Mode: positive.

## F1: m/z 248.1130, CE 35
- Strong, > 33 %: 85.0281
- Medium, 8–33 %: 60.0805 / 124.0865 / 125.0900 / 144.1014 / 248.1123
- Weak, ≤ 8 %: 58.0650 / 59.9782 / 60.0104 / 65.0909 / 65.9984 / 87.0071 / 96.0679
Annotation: Level 3: CAR 3:1;O2 | C10H17NO6 | [M+H]+. Only the carbons, unsaturation and extra oxygens of the chain are known. Observed at 535 s.
Assigned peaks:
- 58.0650: C3H8N+
- 60.0805: C3H10N+
- 85.0281: C4H5O2+
- 87.0071: C3H3O3+
- 144.1014: C7H14NO2+
- 248.1123: C10H18NO6+ (precursor)

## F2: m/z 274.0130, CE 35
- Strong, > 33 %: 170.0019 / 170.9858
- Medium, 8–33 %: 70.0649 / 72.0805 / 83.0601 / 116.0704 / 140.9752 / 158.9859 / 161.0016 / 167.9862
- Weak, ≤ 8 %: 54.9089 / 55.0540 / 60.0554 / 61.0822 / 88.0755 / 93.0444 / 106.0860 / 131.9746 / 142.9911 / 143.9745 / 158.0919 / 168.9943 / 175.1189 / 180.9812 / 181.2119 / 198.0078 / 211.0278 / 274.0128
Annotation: Formula only (level 4): C8H7N3O6S, [M+H]+. Observed at 539 s.
Assigned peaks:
- 93.0444: C5H5N2+
- 131.9746: C3H2NO3S+
- 140.9752: C4HN2O2S+
- 158.9859: C4H3N2O3S+
- 161.0016: C4H5N2O3S+
- 168.9943: C7H5O3S+
- 170.0019: C5H4N3O2S+
- 170.9858: C5H3N2O3S+
- 274.0128: C8H8N3O6S+ (precursor)

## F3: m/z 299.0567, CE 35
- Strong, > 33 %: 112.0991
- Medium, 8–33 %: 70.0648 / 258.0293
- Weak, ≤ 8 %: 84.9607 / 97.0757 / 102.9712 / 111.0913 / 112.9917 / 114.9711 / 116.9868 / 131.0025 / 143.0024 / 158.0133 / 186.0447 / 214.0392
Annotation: Not annotated. Observed at 547 s.

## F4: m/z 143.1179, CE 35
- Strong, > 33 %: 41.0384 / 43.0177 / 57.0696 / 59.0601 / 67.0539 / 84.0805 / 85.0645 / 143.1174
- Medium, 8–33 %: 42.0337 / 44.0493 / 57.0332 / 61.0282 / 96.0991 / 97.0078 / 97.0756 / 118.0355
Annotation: Composition C7H15N2O+; not identified further. Observed at 547 s.
Assigned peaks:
- 41.0384: C3H5+
- 42.0337: C2H4N+
- 43.0177: C2H3O+
- 44.0493: C2H6N+
- 57.0332: C3H5O+
- 57.0696: C4H9+
- 59.0601: C2H7N2+
- 67.0539: C5H7+
- 84.0805: C5H10N+
- 85.0645: C5H9O+
- 97.0756: C5H9N2+
- 143.1174: C7H15N2O+ (precursor)

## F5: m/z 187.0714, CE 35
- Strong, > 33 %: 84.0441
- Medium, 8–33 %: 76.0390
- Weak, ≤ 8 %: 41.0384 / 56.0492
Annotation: Composition C7H11N2O4+; not identified further. Observed at 549 s.
Assigned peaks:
- 41.0384: C3H5+
- 56.0492: C3H6N+
- 76.0390: C2H6NO2+
- 84.0441: C4H6NO+
Chance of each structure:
- NC(CCC(=O)O)C(=O)NCC(=O)O as [M+H-H2O]+ 12%
- Pyroglutamylglycine, O=C(O)CNC(=O)C1CCC(O)=N1 as [M+H]+ 8%
- none of these 80%

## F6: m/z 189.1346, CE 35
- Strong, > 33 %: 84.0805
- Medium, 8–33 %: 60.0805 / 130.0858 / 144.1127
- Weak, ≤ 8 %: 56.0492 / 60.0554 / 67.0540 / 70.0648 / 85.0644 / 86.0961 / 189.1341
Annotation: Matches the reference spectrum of Homoarginine. Formula C7H16N4O2, ion [M+H]+, structure NC(N)=NCCCCC(N)C(=O)O. Class: Organic acids and derivatives > Carboxylic acids and derivatives. Observed at 551 s.
Assigned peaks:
- 56.0492: C3H6N+
- 67.0540: C5H7+
- 84.0805: C5H10N+
- 85.0644: C5H9O+
- 86.0961: C5H12N+
- 130.0858: C6H12NO2+
- 144.1127: C6H14N3O+
- 189.1341: C7H17N4O2+ (precursor)

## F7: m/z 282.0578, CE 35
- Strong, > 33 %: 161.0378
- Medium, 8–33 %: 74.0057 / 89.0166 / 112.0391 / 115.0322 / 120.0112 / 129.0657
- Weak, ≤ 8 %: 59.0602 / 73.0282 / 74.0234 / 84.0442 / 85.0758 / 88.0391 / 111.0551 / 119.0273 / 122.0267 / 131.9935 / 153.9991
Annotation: Likely formula C8H15N3O4S2 ([M+H]+, ion C8H16N3O4S2+). Likely class: Carboxylic acids and derivatives. Observed at 554 s.
Assigned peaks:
- 74.0057: C2H4NS+
- 85.0758: C4H9N2+
- 88.0391: C3H6NO2+
- 89.0166: C2H5N2S+
- 112.0391: C5H6NO2+
- 115.0322: C4H7N2S+
- 120.0112: C3H6NO2S+
- 129.0657: C5H9N2O2+
- 161.0378: C5H9N2O2S+
Chance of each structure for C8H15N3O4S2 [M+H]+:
- CC(N)=NC(CSSCC(N)C(=O)O)C(=O)O (in silico) 18%
- NC=CC(N)(CSSCC(N)C(=O)O)C(=O)O 6%
- none of these 76%

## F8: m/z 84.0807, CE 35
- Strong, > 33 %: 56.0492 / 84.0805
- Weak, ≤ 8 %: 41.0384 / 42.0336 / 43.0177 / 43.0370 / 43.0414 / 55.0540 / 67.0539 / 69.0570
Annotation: Composition C5H10N+; not identified further. Observed at 557 s.
Assigned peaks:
- 41.0384: C3H5+
- 42.0336: C2H4N+
- 55.0540: C4H7+
- 56.0492: C3H6N+
- 67.0539: C5H7+
- 84.0805: C5H10N+ (precursor)

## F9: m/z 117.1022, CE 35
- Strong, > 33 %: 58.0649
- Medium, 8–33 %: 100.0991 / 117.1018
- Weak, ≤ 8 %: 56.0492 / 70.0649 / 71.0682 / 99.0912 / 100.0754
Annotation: Likely formula C5H12N2O ([M+H]+, ion C5H13N2O+). Observed at 557 s.
Assigned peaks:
- 58.0649: C3H8N+
- 117.1018: C5H13N2O+ (precursor)
Chance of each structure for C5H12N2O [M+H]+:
- 1-methyl-4-oxidopiperazin-4-ium, CN1CC[NH+]([O-])CC1 42%
- none of these 58%

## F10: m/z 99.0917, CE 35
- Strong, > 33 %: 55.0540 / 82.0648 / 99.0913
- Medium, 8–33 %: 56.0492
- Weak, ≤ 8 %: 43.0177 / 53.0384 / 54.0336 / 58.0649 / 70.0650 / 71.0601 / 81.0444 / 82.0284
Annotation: Composition C5H11N2+; not identified further. Likely class: Organonitrogen compounds. Observed at 558 s.
Assigned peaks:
- 53.0384: C4H5+
- 54.0336: C3H4N+
- 55.0540: C4H7+
- 56.0492: C3H6N+
- 82.0648: C5H8N+
- 99.0913: C5H11N2+ (precursor)

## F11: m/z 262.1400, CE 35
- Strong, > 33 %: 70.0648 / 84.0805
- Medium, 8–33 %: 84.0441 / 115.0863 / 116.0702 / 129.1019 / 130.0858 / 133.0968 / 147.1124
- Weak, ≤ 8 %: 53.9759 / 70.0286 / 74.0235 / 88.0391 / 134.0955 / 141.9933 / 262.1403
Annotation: Likely formula C10H19N3O5 ([M+H]+, ion C10H20N3O5+). Likely class: Carboxylic acids and derivatives. Observed at 565 s.
Assigned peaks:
- 70.0286: C3H4NO+
- 70.0648: C4H8N+
- 74.0235: C2H4NO2+
- 84.0441: C4H6NO+
- 84.0805: C5H10N+
- 88.0391: C3H6NO2+
- 115.0863: C5H11N2O+
- 116.0702: C5H10NO2+
- 129.1019: C6H13N2O+
- 130.0858: C6H12NO2+
- 133.0968: C5H13N2O2+
- 134.0955: C9H12N+
- 147.1124: C6H15N2O2+
- 262.1403: C10H20N3O5+ (precursor)
Chance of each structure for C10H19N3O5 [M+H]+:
- N5-((S)-4-Amino-1-carboxybutyl)-glutamine, NCCCC(NC(=O)CCC(N)C(=O)O)C(=O)O 18%
- none of these 82%

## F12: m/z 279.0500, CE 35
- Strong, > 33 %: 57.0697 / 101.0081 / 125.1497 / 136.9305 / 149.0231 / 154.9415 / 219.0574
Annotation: Unknown. Observed at 590 s.

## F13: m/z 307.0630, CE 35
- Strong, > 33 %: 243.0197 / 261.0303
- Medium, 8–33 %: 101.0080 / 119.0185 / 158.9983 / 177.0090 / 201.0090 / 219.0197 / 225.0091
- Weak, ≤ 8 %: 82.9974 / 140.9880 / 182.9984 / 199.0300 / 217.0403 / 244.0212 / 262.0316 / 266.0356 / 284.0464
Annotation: No annotation. Observed at 593 s.

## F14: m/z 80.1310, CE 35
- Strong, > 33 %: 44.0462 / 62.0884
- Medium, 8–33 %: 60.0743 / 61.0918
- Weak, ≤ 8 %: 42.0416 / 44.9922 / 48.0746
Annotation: Unassigned. Observed at 643 s.

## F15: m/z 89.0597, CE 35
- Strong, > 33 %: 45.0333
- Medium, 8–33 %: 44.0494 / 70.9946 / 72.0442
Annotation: Composition C4H9O2+; not identified further. May be an in-source fragment. Observed at 645 s.
Assigned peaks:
- 45.0333: C2H5O+

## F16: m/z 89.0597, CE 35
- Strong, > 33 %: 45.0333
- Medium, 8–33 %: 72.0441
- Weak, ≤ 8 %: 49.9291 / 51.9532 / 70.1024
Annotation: Composition C4H9O2+; not identified further. May be an in-source fragment. Observed at 697 s.
Assigned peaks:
- 45.0333: C2H5O+

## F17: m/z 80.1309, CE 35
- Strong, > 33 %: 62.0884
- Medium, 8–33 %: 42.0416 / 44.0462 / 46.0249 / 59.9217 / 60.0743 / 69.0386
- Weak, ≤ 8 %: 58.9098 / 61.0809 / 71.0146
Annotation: Unknown. Observed at 825 s.

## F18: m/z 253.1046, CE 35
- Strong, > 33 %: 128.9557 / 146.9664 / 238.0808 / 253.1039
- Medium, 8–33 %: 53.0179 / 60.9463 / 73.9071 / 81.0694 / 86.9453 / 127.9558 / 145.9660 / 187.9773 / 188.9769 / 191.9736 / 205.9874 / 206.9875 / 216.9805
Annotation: Not annotated. Observed at 831 s.

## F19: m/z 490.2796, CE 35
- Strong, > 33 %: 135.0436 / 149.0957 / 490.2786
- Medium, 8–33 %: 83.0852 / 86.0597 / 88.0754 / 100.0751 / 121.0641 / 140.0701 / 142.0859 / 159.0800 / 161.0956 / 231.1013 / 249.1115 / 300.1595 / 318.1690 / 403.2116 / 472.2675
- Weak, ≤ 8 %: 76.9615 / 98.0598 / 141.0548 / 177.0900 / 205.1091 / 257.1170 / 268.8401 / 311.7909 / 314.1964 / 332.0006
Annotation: Composition C27H40NO7+; not identified further. Observed at 890 s.
Assigned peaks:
- 83.0852: C6H11+
- 86.0597: C4H8NO+
- 88.0754: C4H10NO+
- 98.0598: C5H8NO+
- 100.0751: C5H10NO+
- 121.0641: C8H9O+
- 135.0436: C8H7O2+
- 140.0701: C7H10NO2+
- 141.0548: C7H9O3+
- 142.0859: C7H12NO2+
- 149.0957: C10H13O+
- 159.0800: C11H11O+
- 161.0956: C11H13O+
- 177.0900: C11H13O2+
- 231.1013: C14H15O3+
- 249.1115: C14H17O4+
- 257.1170: C16H17O3+
- 318.1690: C18H24NO4+
- 472.2675: C27H38NO6+
- 490.2786: C27H40NO7+ (precursor)

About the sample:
Organism: Homo sapiens
MS platform: Thermo Orbitrap Fusion Lumos Tribrid
Run details: clinical group: leukemia, short-term responder to CD19 CAR T therapy; method: HILIC positive; treatment: CD19 CAR T cell therapy; time: day 28 after CAR T infusion; material: bone marrow serum; sample source: Bone marrow serum
Dataset: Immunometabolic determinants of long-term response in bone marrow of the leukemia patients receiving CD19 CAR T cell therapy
